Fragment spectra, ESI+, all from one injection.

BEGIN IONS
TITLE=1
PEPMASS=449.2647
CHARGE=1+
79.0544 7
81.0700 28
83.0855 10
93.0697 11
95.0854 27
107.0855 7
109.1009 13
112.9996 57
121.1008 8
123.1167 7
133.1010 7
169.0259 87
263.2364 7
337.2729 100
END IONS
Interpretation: Ion C22H42O7P+, likely [M+H]+ of C22H41O7P; structure open. Class: Glycerophospholipids. Estimated probability 0.96. Retention 5.2 min.
Annotated peaks: 337.2729 = C21H37O3+; 263.2364 = C18H31O+; 169.0259 = C4H10O5P+; 133.1010 = C10H13+; 123.1167 = C9H15+; 121.1008 = C9H13+; 112.9996 = CH6O4P+; 109.1009 = C8H13+; 107.0855 = C8H11+; 95.0854 = C7H11+; 93.0697 = C7H9+; 83.0855 = C6H11+; 81.0700 = C6H9+; 79.0544 = C6H7+
Structure candidates for C22H41O7P [M+H]+, most likely first: 0.44 CCCCCC=CCC=CCCCCCCCC(=O)OCC(O)COP(=O)(O)OC; 0.05 CCCCCC=CCC=CCCCCCCCC(=O)OC(CO)COP(=O)(O)OC (in silico); 0.51 other

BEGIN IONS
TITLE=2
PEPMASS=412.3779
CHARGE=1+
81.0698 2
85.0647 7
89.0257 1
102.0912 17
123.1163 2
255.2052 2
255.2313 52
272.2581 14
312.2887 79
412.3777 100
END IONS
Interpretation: Ion C25H50NO3+, likely [M+H]+ of C25H49NO3; structure open. Class: Fatty Acyls. Estimated probability 0.90. Retention 5.3 min.
Annotated peaks: 412.3777 = precursor; 312.2887 = C19H38NO2+; 272.2581 = C16H34NO2+; 255.2313 = C16H31O2+; 102.0912 = C5H12NO+; 85.0647 = C5H9O+
Structure candidates for C25H49NO3 [M+H]+, most likely first: 0.18 CCCCCCCCCCCCCC(=O)OCCN1C(C)(C)CC(O)CC1(C)C (in silico); 0.82 other

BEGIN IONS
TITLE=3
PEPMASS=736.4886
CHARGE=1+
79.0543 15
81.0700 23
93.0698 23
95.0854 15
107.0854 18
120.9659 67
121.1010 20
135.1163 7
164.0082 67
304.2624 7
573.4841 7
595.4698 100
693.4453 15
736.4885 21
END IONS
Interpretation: The ion is C39H72NNaO8P+. Estimated probability 0.92. Retention 5.3 min.
Annotated peaks: 736.4885 = precursor; 693.4453 = C37H67NaO8P+; 573.4841 = C35H66NaO4+; 304.2624 = C20H34NO+; 164.0082 = C2H8NNaO4P+; 135.1163 = C10H15+; 121.1010 = C9H13+; 107.0854 = C8H11+; 95.0854 = C7H11+; 93.0698 = C7H9+; 81.0700 = C6H9+; 79.0543 = C6H7+

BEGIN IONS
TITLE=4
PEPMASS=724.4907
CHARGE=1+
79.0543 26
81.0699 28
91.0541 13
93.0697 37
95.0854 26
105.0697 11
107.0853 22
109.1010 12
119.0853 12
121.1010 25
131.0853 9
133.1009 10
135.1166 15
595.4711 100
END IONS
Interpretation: The ion is C38H72NNaO8P+. This ion alone may not settle the call. Estimated probability 0.90. Retention 5.4 min.
Annotated peaks: 135.1166 = C10H15+; 133.1009 = C10H13+; 131.0853 = C10H11+; 121.1010 = C9H13+; 119.0853 = C9H11+; 109.1010 = C8H13+; 107.0853 = C8H11+; 105.0697 = C8H9+; 95.0854 = C7H11+; 93.0697 = C7H9+; 91.0541 = C7H7+; 81.0699 = C6H9+; 79.0543 = C6H7+

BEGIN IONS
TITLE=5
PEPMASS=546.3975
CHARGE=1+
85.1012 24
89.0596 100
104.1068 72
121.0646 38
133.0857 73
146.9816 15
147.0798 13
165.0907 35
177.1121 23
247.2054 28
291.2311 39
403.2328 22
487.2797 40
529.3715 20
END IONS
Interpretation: The ion is C29H56NO8+. Class: Phenol ethers. Estimated probability 1.00. Retention 5.4 min.
Annotated peaks: 529.3715 = C29H53O8+; 403.2328 = C20H35O8+; 291.2311 = C19H31O2+; 247.2054 = C17H27O+; 165.0907 = C10H13O2+; 147.0798 = C10H11O+; 121.0646 = C8H9O+; 85.1012 = C6H13+

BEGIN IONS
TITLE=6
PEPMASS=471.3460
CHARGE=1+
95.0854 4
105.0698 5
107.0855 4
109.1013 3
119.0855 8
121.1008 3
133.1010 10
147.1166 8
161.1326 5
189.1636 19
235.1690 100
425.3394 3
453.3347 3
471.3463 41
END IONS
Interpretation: The ion is C30H47O4+. Class: Prenol lipids. Estimated probability 1.00. Retention 5.4 min.
Annotated peaks: 471.3463 = precursor; 235.1690 = C15H23O2+; 189.1636 = C14H21+; 161.1326 = C12H17+; 147.1166 = C11H15+; 133.1010 = C10H13+; 119.0855 = C9H11+; 105.0698 = C8H9+

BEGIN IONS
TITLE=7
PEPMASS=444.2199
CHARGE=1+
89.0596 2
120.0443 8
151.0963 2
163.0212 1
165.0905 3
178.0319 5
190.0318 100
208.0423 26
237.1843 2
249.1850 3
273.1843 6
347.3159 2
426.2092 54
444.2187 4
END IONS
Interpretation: Ion C25H34NO4S+, likely [M+H]+ of C25H33NO4S; structure open. Estimated probability 0.97. Retention 5.4 min.
Annotated peaks: 444.2187 = precursor; 426.2092 = C25H32NO3S+; 273.1843 = C18H25O2+; 208.0423 = C10H10NO2S+; 190.0318 = C10H8NOS+; 178.0319 = C9H8NOS+; 120.0443 = C7H6NO+

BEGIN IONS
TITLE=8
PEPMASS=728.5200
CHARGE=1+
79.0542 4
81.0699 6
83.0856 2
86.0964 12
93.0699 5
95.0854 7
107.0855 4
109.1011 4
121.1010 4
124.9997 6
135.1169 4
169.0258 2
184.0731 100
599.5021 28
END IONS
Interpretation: Fragments are those of a phosphatidylcholine. Mass fits PC 32:3, C40H74NO8P, as [M+H]+. Retention 5.4 min.
Annotated peaks: 599.5021 = C39H67O4+; 184.0731 = C5H15NO4P+; 124.9997 = C2H6O4P+; 121.1010 = C9H13+; 95.0854 = C7H11+; 93.0699 = C7H9+; 86.0964 = C5H12N+; 81.0699 = C6H9+; 79.0542 = C6H7+

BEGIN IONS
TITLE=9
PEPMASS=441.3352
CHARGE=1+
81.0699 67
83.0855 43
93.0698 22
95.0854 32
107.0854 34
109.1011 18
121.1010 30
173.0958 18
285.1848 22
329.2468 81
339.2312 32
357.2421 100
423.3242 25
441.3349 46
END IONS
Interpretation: The ion is C29H45O3+. Estimated probability 1.00. Retention 5.4 min.
Annotated peaks: 441.3349 = precursor; 423.3242 = C29H43O2+; 357.2421 = C23H33O3+; 339.2312 = C23H31O2+; 329.2468 = C22H33O2+; 285.1848 = C19H25O2+; 173.0958 = C12H13O+; 121.1010 = C9H13+; 109.1011 = C8H13+; 107.0854 = C8H11+; 95.0854 = C7H11+; 93.0698 = C7H9+; 83.0855 = C6H11+; 81.0699 = C6H9+

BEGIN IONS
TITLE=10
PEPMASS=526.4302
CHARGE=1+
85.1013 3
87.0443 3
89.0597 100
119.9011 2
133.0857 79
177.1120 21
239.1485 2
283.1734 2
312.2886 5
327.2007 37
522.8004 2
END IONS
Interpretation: Ion C27H60NO8+, likely [M+NH4]+ of C27H56O8; structure open. Class: Organooxygen compounds. Estimated probability 0.99. Retention 5.5 min.
Annotated peaks: 327.2007 = C14H31O8+
Structure candidates for C27H56O8 [M+NH4]+, most likely first: 0.19 CCCCCCCCCCCCCOCCOCCOCCOCCOCCOCCOCCO; 0.10 CCCCCCCCCCCC(C)OCCOCCOCCOCCOCCOCCOCCO (in silico); 0.71 other

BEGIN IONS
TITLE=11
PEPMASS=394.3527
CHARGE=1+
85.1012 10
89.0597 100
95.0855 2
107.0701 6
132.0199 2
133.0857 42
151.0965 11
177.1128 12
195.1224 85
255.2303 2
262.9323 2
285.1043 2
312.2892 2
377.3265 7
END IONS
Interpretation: Ion C21H48NO5+, likely [M+NH4]+ of C21H44O5; structure open. Class: Organooxygen compounds. Estimated probability 0.97. Retention 5.6 min.
Annotated peaks: 377.3265 = C21H45O5+; 195.1224 = C8H19O5+; 151.0965 = C6H15O4+; 107.0701 = C4H11O3+; 85.1012 = C6H13+
Structure candidates for C21H44O5 [M+NH4]+, most likely first: 0.13 2-[2-[2-(2-tridecoxyethoxy)ethoxy]ethoxy]ethanol, CCCCCCCCCCCCCOCCOCCOCCOCCO; 0.06 2-[2-[2-(2-tridecan-7-yloxyethoxy)ethoxy]ethoxy]ethanol, CCCCCCC(CCCCCC)OCCOCCOCCOCCO; 0.04 CCCCCCCCCCCC(C)OCCOCCOCCOCCO (in silico); 0.77 other

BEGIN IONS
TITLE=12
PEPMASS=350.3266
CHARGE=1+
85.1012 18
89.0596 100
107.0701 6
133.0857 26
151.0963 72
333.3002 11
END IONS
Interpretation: Ion C19H44NO4+, likely [M+NH4]+ of C19H40O4; structure open. Class: Organooxygen compounds. Estimated probability 0.93. Retention 5.6 min.
Annotated peaks: 333.3002 = C19H41O4+; 151.0963 = C6H15O4+; 107.0701 = C4H11O3+; 85.1012 = C6H13+
Structure candidates for C19H40O4 [M+NH4]+, most likely first: 0.50 2-[2-(2-tridecoxyethoxy)ethoxy]ethanol, CCCCCCCCCCCCCOCCOCCOCCO; 0.09 2-[2-(2-tridecan-2-yloxyethoxy)ethoxy]ethanol, CCCCCCCCCCCC(C)OCCOCCOCCO; 0.41 other

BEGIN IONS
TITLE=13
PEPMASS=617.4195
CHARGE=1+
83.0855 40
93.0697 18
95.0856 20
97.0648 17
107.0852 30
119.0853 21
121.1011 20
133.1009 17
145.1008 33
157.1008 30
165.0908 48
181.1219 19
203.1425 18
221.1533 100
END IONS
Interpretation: Ion C40H57O5+, likely [M+H]+ of C40H56O5; structure open. Class: Prenol lipids. Estimated probability 0.87. Retention 5.6 min.
Annotated peaks: 221.1533 = C14H21O2+; 203.1425 = C14H19O+; 181.1219 = C11H17O2+; 165.0908 = C10H13O2+; 157.1008 = C12H13+; 145.1008 = C11H13+; 133.1009 = C10H13+; 121.1011 = C9H13+; 119.0853 = C9H11+; 107.0852 = C8H11+; 97.0648 = C6H9O+; 95.0856 = C7H11+; 93.0697 = C7H9+; 83.0855 = C6H11+

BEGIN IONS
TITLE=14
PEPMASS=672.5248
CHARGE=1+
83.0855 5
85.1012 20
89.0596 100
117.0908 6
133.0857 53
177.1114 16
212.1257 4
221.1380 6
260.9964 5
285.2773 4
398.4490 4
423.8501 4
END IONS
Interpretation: Ion C34H74NO11+, likely [M+NH4]+ of C34H70O11; structure open. Class: Organooxygen compounds. Estimated probability 0.95. Retention 5.7 min.
Annotated peaks: 285.2773 = C18H37O2+; 221.1380 = C10H21O5+; 177.1114 = C8H17O4+; 133.0857 = C6H13O3+; 117.0908 = C6H13O2+; 89.0596 = C4H9O2+; 85.1012 = C6H13+; 83.0855 = C6H11+
Structure candidates for C34H70O11 [M+NH4]+, most likely first: 0.50 CCCCCCCCCCCCCCOCCOCCOCCOCCOCCOCCOCCOCCOCCOCCO; 0.50 other

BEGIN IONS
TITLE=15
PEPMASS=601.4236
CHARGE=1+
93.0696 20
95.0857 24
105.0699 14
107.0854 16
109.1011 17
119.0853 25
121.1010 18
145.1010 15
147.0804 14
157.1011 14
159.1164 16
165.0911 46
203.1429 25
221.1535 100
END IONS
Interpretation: The ion is C40H57O4+. Class: Prenol lipids. Estimated probability 1.00. Retention 5.7 min.
Annotated peaks: 221.1535 = C14H21O2+; 203.1429 = C14H19O+; 165.0911 = C10H13O2+; 159.1164 = C12H15+; 157.1011 = C12H13+; 147.0804 = C10H11O+; 145.1010 = C11H13+; 121.1010 = C9H13+; 119.0853 = C9H11+; 109.1011 = C8H13+; 107.0854 = C8H11+; 105.0699 = C8H9+; 95.0857 = C7H11+; 93.0696 = C7H9+

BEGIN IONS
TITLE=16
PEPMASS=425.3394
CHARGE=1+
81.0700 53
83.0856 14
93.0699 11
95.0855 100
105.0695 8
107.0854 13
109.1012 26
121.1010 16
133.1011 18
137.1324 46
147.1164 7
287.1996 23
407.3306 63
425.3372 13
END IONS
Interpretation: The ion is C29H45O2+. Class: Steroids and steroid derivatives. Estimated probability 0.97. Retention 5.8 min.
Annotated peaks: 425.3372 = precursor; 407.3306 = C29H43O+; 287.1996 = C19H27O2+; 147.1164 = C11H15+; 137.1324 = C10H17+; 133.1011 = C10H13+; 121.1010 = C9H13+; 109.1012 = C8H13+; 107.0854 = C8H11+; 105.0695 = C8H9+; 95.0855 = C7H11+; 93.0699 = C7H9+; 83.0856 = C6H11+; 81.0700 = C6H9+

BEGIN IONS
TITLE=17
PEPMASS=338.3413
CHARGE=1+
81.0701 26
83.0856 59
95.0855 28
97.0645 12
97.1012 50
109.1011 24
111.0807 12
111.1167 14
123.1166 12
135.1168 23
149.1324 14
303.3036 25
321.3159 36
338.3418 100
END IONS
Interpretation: The ion is C22H44NO+. Class: Fatty Acyls. Estimated probability 1.00. Retention 5.8 min.
Annotated peaks: 338.3418 = precursor; 321.3159 = C22H41O+; 303.3036 = C22H39+; 149.1324 = C11H17+; 135.1168 = C10H15+; 123.1166 = C9H15+; 111.1167 = C8H15+; 111.0807 = C7H11O+; 109.1011 = C8H13+; 97.1012 = C7H13+; 97.0645 = C6H9O+; 95.0855 = C7H11+; 83.0856 = C6H11+; 81.0701 = C6H9+

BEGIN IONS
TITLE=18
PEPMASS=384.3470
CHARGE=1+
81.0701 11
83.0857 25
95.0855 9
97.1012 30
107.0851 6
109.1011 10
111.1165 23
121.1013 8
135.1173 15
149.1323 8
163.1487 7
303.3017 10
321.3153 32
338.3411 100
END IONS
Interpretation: Ion C23H46NO3+, likely [M+H]+ of C23H45NO3; structure open. Estimated probability 0.95. Retention 5.8 min.
Annotated peaks: 338.3411 = C22H44NO+; 321.3153 = C22H41O+; 163.1487 = C12H19+; 149.1323 = C11H17+; 135.1173 = C10H15+; 121.1013 = C9H13+; 111.1165 = C8H15+; 109.1011 = C8H13+; 107.0851 = C8H11+; 97.1012 = C7H13+; 95.0855 = C7H11+; 83.0857 = C6H11+; 81.0701 = C6H9+
Structure candidates for C23H45NO3 [M+H]+, most likely first: 0.14 23-amino-23-oxotricosanoic acid, NC(=O)CCCCCCCCCCCCCCCCCCCCCC(=O)O; 0.86 other

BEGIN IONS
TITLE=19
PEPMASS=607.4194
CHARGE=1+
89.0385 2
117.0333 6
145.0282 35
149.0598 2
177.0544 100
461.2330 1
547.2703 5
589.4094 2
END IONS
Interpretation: Ion C35H59O8+, likely [M+H]+ of C35H58O8; structure open. Class: Cinnamic acids and derivatives. Estimated probability 0.99. Retention 5.9 min.
Annotated peaks: 177.0544 = C10H9O3+; 145.0282 = C9H5O2+; 117.0333 = C8H5O+
Structure candidates for C35H58O8 [M+H]+, most likely first: 0.19 COc1cc(C=CC(=O)OCCCCCCCCCCCCCCCCCCCCCC(=O)OCC(O)CO)ccc1O (in silico); 0.81 other

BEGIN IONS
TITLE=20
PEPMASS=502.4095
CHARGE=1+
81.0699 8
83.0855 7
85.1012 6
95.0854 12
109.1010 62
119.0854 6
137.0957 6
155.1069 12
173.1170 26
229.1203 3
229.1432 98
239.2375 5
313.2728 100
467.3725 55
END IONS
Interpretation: The ion is C28H56NO6+. Estimated probability 1.00. Retention 5.9 min.
Annotated peaks: 467.3725 = C28H51O5+; 313.2728 = C19H37O3+; 239.2375 = C16H31O+; 229.1432 = C12H21O4+; 173.1170 = C9H17O3+; 155.1069 = C9H15O2+; 137.0957 = C9H13O+; 119.0854 = C9H11+; 109.1010 = C8H13+; 95.0854 = C7H11+; 85.1012 = C6H13+; 83.0855 = C6H11+; 81.0699 = C6H9+

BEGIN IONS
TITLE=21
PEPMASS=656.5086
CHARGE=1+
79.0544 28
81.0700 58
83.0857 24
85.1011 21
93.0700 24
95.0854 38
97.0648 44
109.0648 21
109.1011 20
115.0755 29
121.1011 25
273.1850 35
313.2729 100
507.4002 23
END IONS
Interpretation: Ion C37H70NO8+, likely [M+NH4]+ of C37H66O8; structure open. Class: Fatty Acyls. Estimated probability 0.96. Retention 5.9 min.
Annotated peaks: 313.2729 = C19H37O3+; 273.1850 = C18H25O2+; 121.1011 = C9H13+; 115.0755 = C6H11O2+; 109.1011 = C8H13+; 109.0648 = C7H9O+; 97.0648 = C6H9O+; 95.0854 = C7H11+; 93.0700 = C7H9+; 85.1011 = C6H13+; 83.0857 = C6H11+; 81.0700 = C6H9+; 79.0544 = C6H7+
Structure candidates for C37H66O8 [M+NH4]+, most likely first: 0.10 CCCCCCCCCCCCCCCC(=O)OCC(O)COC(=O)CC=CCC1C(O)CC(O)C1C=CC(O)CCCCC; 0.07 CCCCCC(O)C=CC1C(O)CC(O)C1CC=CCC(=O)OCC(O)COC(=O)CCCCCCCCCCCCC(C)C; 0.05 Bullatalicin, CCCCCCCCCCC(O)C1CCC(C(O)CCC(O)C2CCC(CCCCCCCC(O)CC3=CC(C)OC3=O)O2)O1; 0.78 other

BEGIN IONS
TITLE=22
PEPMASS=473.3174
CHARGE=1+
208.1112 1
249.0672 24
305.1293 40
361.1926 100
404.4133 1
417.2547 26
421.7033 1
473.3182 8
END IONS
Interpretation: Ion C29H46O3P+, likely [M+H]+ of C29H45O3P; structure open. Class: Benzene and substituted derivatives. Estimated probability 0.92. Retention 6.0 min.
Annotated peaks: 473.3182 = precursor; 417.2547 = C25H38O3P+; 361.1926 = C21H30O3P+; 305.1293 = C17H22O3P+; 249.0672 = C13H14O3P+
Structure candidates for C29H45O3P [M+H]+, most likely first: 0.25 CC(C)(C)c1ccc(OP(C)(=O)Oc2ccc(C(C)(C)C)cc2C(C)(C)C)c(C(C)(C)C)c1; 0.14 bis(2,4-ditert-butylphenyl) methyl phosphite, COP(Oc1ccc(C(C)(C)C)cc1C(C)(C)C)Oc1ccc(C(C)(C)C)cc1C(C)(C)C; 0.11 Cc1cc(C(C)(C)C)c(OP(O)Oc2ccc(C(C)(C)C)cc2C(C)(C)C)c(C(C)(C)C)c1; 0.50 other

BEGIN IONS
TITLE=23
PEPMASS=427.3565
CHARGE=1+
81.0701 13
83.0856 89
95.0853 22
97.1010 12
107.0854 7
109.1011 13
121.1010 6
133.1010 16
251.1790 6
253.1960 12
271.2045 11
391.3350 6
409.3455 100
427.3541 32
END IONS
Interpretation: The ion is C29H47O2+. Class: Steroids and steroid derivatives. Estimated probability 1.00. Retention 6.0 min.
Annotated peaks: 427.3541 = precursor; 409.3455 = C29H45O+; 391.3350 = C29H43+; 271.2045 = C19H27O+; 253.1960 = C19H25+; 133.1010 = C10H13+; 121.1010 = C9H13+; 109.1011 = C8H13+; 107.0854 = C8H11+; 97.1010 = C7H13+; 95.0853 = C7H11+; 83.0856 = C6H11+; 81.0701 = C6H9+

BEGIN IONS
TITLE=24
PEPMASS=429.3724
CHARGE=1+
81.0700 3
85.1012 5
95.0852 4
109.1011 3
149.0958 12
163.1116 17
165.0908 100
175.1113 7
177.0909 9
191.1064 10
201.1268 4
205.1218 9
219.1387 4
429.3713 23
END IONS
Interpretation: The ion is C29H49O2+. Estimated probability 0.98. Retention 6.5 min.
Annotated peaks: 429.3713 = precursor; 219.1387 = C14H19O2+; 205.1218 = C13H17O2+; 201.1268 = C14H17O+; 191.1064 = C12H15O2+; 177.0909 = C11H13O2+; 175.1113 = C12H15O+; 165.0908 = C10H13O2+; 163.1116 = C11H15O+; 149.0958 = C10H13O+; 85.1012 = C6H13+

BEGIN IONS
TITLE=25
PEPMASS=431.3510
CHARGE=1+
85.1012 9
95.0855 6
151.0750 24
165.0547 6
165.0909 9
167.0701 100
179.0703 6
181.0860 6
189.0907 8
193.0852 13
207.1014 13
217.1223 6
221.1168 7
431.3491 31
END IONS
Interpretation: The ion is C28H47O3+. Class: Prenol lipids. Estimated probability 0.99. Retention 6.5 min.
Annotated peaks: 431.3491 = precursor; 221.1168 = C13H17O3+; 217.1223 = C14H17O2+; 207.1014 = C12H15O3+; 193.0852 = C11H13O3+; 189.0907 = C12H13O2+; 181.0860 = C10H13O3+; 179.0703 = C10H11O3+; 167.0701 = C9H11O3+; 165.0909 = C10H13O2+; 165.0547 = C9H9O3+; 151.0750 = C9H11O2+; 95.0855 = C7H11+; 85.1012 = C6H13+

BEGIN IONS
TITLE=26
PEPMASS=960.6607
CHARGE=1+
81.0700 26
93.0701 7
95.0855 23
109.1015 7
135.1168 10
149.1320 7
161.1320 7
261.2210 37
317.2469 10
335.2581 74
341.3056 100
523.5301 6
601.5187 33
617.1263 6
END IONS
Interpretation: Fragments are those of a digalactosyldiacylglycerol. Mass fits DGDG 18:0_18:3, C51H90O15, as [M+NH4]+. Double-bond positions are not determined. Retention 6.7 min.
Annotated peaks: 601.5187 = C39H69O4+; 341.3056 = C21H41O3+; 335.2581 = C21H35O3+; 317.2469 = C21H33O2+; 261.2210 = C18H29O+; 161.1320 = C12H17+; 149.1320 = C11H17+; 135.1168 = C10H15+; 109.1015 = C8H13+; 95.0855 = C7H11+; 93.0701 = C7H9+; 81.0700 = C6H9+

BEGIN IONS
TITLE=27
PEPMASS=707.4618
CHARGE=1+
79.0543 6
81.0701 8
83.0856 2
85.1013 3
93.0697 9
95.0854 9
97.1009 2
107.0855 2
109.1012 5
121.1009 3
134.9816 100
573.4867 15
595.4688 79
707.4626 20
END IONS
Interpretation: Ion C38H69NaO8P+, likely [M+Na]+ of C38H69O8P; structure open. Class: Glycerophospholipids. Estimated probability 0.94. Retention 6.8 min.
Annotated peaks: 707.4626 = precursor; 134.9816 = CH5NaO4P+; 109.1012 = C8H13+; 95.0854 = C7H11+; 93.0697 = C7H9+; 81.0701 = C6H9+; 79.0543 = C6H7+
Structure candidates for C38H69O8P [M+Na]+, most likely first: 0.30 CCC=CCC=CCC=CCCCCCCCC(=O)OC(COC(=O)CCCCCCCCCCCCCCC)COP(=O)(O)OC; 0.04 CCC=CCC=CCC=CCCCCCCCC(=O)OCC(COP(=O)(O)OC)OC(=O)CCCCCCCCCCCCCCC (in silico); 0.03 CCCCC=CCC=CCCCCCCCC(=O)OC(COC(=O)CCCCCCCC=CCCCCCCC)COP(=O)(O)OC; 0.63 other

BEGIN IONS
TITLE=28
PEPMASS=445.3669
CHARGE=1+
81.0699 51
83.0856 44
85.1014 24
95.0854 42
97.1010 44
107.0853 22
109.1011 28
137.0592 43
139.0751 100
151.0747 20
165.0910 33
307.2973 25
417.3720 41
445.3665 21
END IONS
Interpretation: The ion is C29H49O3+. Estimated probability 0.98. Retention 6.9 min.
Annotated peaks: 445.3665 = precursor; 417.3720 = C28H49O2+; 165.0910 = C10H13O2+; 151.0747 = C9H11O2+; 139.0751 = C8H11O2+; 137.0592 = C8H9O2+; 109.1011 = C8H13+; 107.0853 = C8H11+; 97.1010 = C7H13+; 95.0854 = C7H11+; 85.1014 = C6H13+; 83.0856 = C6H11+; 81.0699 = C6H9+

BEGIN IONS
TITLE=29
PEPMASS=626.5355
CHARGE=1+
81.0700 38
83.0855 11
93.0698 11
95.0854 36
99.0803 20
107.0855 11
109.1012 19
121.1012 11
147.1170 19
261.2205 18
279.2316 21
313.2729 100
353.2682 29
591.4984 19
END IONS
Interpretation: Best ion formula, uncertain: C37H72NO6+. Retention 7.0 min.
Annotated peaks: 591.4984 = C37H67O5+; 353.2682 = C21H37O4+; 313.2729 = C19H37O3+; 279.2316 = C18H31O2+; 261.2205 = C18H29O+; 147.1170 = C11H15+; 121.1012 = C9H13+; 109.1012 = C8H13+; 107.0855 = C8H11+; 99.0803 = C6H11O+; 95.0854 = C7H11+; 93.0698 = C7H9+; 83.0855 = C6H11+; 81.0700 = C6H9+

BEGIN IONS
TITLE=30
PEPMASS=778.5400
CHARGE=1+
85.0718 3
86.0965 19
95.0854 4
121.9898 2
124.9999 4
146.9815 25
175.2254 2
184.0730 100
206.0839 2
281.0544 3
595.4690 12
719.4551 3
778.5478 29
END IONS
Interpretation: The ion is C42H78NNaO8P+. Class: Glycerophospholipids. Estimated probability 0.97. Retention 7.1 min.
Annotated peaks: 146.9815 = C2H5NaO4P+; 86.0965 = C5H12N+

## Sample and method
Organism: Cucumis melo
Mass spectrometer: Q Exactive
Study design: Melon seeds were treated with Bacillus subtilis NCIB 3610 wild type or mutants in extracellular matrix components, and metabolites of 5-day radicles were profiled. The study asks how matrix components change the metabolism of the plant root, compared with untreated seeds.
Root section: inicio
Treatment: Bacillus subtilis tasA mutant
Material: radicle section (root)
Extract: methanol
Time: 5 days after seed treatment
Dataset: Roots metabolome analysis bacteria
Tags: roots, muskmelon, bacillus subtilis, pgp
Repository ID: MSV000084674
